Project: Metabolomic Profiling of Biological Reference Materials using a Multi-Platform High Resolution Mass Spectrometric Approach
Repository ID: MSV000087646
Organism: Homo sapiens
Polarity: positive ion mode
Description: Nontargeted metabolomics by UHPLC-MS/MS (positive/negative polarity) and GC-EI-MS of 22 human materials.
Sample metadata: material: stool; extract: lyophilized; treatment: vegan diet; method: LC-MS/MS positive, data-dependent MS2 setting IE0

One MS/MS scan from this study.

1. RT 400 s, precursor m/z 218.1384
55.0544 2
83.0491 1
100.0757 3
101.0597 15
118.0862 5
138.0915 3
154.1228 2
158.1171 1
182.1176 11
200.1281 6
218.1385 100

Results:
1 (218.1384): The ion is C10H20NO4+. (p = 1.00).
Peak assignments: 218.1385: C10H20NO4+ precursor; 200.1281: C10H18NO3+ (H2O lost); 182.1176: C10H16NO2+ (2 H2O lost); 154.1228: C9H16NO+ (CH2O2 + H2O lost); 138.0915: C8H12NO+ (C2H8O3 lost); 118.0862: C5H12NO2+ (C5H8O2 lost); 101.0597: C5H9O2+ (C5H11NO2 lost); 100.0757: C5H10NO+ (C5H10O3 lost); 83.0491: C5H7O+ (C5H13NO3 lost); 55.0544: C4H7+ (C6H13NO4 lost)
